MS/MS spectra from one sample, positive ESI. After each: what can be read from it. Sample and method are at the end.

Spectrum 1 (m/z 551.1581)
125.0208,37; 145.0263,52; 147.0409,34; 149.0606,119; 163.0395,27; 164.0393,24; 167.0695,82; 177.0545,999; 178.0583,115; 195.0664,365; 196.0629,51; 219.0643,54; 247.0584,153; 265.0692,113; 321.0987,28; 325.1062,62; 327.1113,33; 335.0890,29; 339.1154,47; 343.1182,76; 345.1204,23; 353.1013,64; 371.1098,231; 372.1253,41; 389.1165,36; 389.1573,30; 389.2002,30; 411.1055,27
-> Composition C22H31O16+; not identified further. This ion alone may not settle the call. Estimated probability 0.93. Retention time: 7.1 min.
Assigned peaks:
- m/z 371.1098 C20H19O7+
- m/z 353.1013 C20H17O6+
- m/z 343.1182 C19H19O6+
- m/z 325.1062 C19H17O5+
- m/z 265.0692 C13H13O6+
- m/z 247.0584 C13H11O5+
- m/z 219.0643 C12H11O4+
- m/z 195.0664 C10H11O4+
- m/z 177.0545 C10H9O3+
- m/z 167.0695 C9H11O3+
- m/z 149.0606 C9H9O2+
- m/z 145.0263 C9H5O2+

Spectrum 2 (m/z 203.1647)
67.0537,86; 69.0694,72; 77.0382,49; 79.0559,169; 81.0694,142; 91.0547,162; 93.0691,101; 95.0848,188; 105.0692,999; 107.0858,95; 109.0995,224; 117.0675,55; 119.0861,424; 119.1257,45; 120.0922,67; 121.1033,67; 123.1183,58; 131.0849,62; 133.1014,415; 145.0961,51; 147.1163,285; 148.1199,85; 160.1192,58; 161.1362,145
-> Composition C11H23O3+; not identified further. Estimated probability 0.97. Retention time: 11.7 min.
Assigned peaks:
- m/z 133.1014 C10H13+
- m/z 123.1183 C9H15+
- m/z 119.0861 C9H11+
- m/z 109.0995 C8H13+
- m/z 107.0858 C8H11+
- m/z 105.0692 C8H9+
- m/z 95.0848 C7H11+
- m/z 93.0691 C7H9+
- m/z 91.0547 C7H7+
- m/z 81.0694 C6H9+
- m/z 79.0559 C6H7+
- m/z 77.0382 C6H5+
- m/z 69.0694 C5H9+
- m/z 67.0537 C5H7+

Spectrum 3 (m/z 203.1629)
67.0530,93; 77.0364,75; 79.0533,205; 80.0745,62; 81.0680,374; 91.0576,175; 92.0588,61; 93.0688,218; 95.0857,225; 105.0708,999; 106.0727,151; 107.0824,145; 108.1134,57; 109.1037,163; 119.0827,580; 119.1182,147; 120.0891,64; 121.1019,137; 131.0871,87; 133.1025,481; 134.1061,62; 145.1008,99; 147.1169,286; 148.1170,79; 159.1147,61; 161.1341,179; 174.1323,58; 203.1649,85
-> Composition C11H23O3+; not identified further. Estimated probability 0.97. Retention time: 11.8 min.
Assigned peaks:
- m/z 203.1649 C11H23O3+ precursor
- m/z 133.1025 C10H13+
- m/z 121.1019 C9H13+
- m/z 105.0708 C8H9+
- m/z 95.0857 C7H11+
- m/z 93.0688 C7H9+
- m/z 81.0680 C6H9+
- m/z 79.0533 C6H7+
- m/z 67.0530 C5H7+

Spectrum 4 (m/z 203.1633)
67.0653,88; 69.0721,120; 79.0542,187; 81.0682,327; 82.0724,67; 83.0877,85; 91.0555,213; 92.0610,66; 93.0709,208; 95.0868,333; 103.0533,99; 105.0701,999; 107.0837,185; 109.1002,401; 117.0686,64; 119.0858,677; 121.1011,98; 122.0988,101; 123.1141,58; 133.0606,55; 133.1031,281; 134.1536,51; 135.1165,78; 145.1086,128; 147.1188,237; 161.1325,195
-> Composition C11H23O3+; not identified further. Estimated probability 0.97. Retention time: 15.6 min.
Assigned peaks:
- m/z 135.1165 C10H15+
- m/z 121.1011 C9H13+
- m/z 119.0858 C9H11+
- m/z 109.1002 C8H13+
- m/z 107.0837 C8H11+
- m/z 105.0701 C8H9+
- m/z 95.0868 C7H11+
- m/z 93.0709 C7H9+
- m/z 91.0555 C7H7+
- m/z 81.0682 C6H9+
- m/z 79.0542 C6H7+

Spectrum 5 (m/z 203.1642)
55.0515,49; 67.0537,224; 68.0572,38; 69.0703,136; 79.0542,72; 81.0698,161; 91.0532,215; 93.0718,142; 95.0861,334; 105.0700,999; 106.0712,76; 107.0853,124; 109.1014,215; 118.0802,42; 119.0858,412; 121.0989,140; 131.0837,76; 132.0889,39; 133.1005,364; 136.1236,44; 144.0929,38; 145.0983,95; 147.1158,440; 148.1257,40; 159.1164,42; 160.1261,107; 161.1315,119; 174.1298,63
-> Composition C11H23O3+; not identified further. Estimated probability 0.97. Retention time: 15.6 min.
Assigned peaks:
- m/z 133.1005 C10H13+
- m/z 119.0858 C9H11+
- m/z 109.1014 C8H13+
- m/z 107.0853 C8H11+
- m/z 105.0700 C8H9+
- m/z 95.0861 C7H11+
- m/z 91.0532 C7H7+
- m/z 81.0698 C6H9+
- m/z 79.0542 C6H7+
- m/z 69.0703 C5H9+
- m/z 67.0537 C5H7+

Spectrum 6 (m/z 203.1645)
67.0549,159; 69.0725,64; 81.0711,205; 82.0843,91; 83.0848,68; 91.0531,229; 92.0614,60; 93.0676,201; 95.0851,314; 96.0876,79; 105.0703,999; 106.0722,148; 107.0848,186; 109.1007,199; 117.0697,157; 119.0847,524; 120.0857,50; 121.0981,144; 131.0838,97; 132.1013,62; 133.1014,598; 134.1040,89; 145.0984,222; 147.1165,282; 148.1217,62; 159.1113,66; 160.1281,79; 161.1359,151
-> Composition C11H23O3+; not identified further. Estimated probability 0.97. Retention time: 15.6 min.
Assigned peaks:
- m/z 133.1014 C10H13+
- m/z 119.0847 C9H11+
- m/z 109.1007 C8H13+
- m/z 107.0848 C8H11+
- m/z 105.0703 C8H9+
- m/z 95.0851 C7H11+
- m/z 91.0531 C7H7+
- m/z 83.0848 C6H11+
- m/z 81.0711 C6H9+
- m/z 67.0549 C5H7+

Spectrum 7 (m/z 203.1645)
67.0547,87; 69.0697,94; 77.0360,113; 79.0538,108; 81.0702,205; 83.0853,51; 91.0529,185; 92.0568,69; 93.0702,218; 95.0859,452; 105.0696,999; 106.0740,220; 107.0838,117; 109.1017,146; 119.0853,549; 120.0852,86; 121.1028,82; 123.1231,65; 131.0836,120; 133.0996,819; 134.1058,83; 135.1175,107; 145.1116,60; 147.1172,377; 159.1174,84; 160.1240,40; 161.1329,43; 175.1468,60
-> Composition C11H23O3+; not identified further. Estimated probability 0.97. Retention time: 15.6 min.
Assigned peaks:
- m/z 135.1175 C10H15+
- m/z 133.0996 C10H13+
- m/z 121.1028 C9H13+
- m/z 119.0853 C9H11+
- m/z 109.1017 C8H13+
- m/z 107.0838 C8H11+
- m/z 105.0696 C8H9+
- m/z 95.0859 C7H11+
- m/z 93.0702 C7H9+
- m/z 91.0529 C7H7+
- m/z 83.0853 C6H11+
- m/z 81.0702 C6H9+
- m/z 79.0538 C6H7+
- m/z 69.0697 C5H9+
- m/z 67.0547 C5H7+

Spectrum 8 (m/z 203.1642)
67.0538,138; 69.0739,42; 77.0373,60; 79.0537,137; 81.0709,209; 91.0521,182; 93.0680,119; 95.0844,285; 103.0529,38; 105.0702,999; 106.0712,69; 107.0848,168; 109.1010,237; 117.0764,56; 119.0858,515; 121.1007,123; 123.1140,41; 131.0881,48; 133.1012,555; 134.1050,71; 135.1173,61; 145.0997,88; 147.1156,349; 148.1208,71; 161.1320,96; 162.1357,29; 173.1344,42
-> Composition C11H23O3+; not identified further. Estimated probability 0.97. Retention time: 15.6 min.
Assigned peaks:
- m/z 135.1173 C10H15+
- m/z 133.1012 C10H13+
- m/z 121.1007 C9H13+
- m/z 119.0858 C9H11+
- m/z 109.1010 C8H13+
- m/z 107.0848 C8H11+
- m/z 105.0702 C8H9+
- m/z 95.0844 C7H11+
- m/z 93.0680 C7H9+
- m/z 81.0709 C6H9+
- m/z 79.0537 C6H7+
- m/z 77.0373 C6H5+
- m/z 67.0538 C5H7+

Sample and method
Source: Eremophila magnifica
Instrument: micrOTOF-Q II
Preparation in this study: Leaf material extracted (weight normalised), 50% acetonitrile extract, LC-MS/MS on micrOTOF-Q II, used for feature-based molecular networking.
Setting: eremean
Material: leaf extract
Phylogenetic clade: h
Dataset: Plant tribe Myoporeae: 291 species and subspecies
Keywords: Eremophila, Scrophulariaceae, Myoporeae, diterpenoid, serrulatane, viscidane
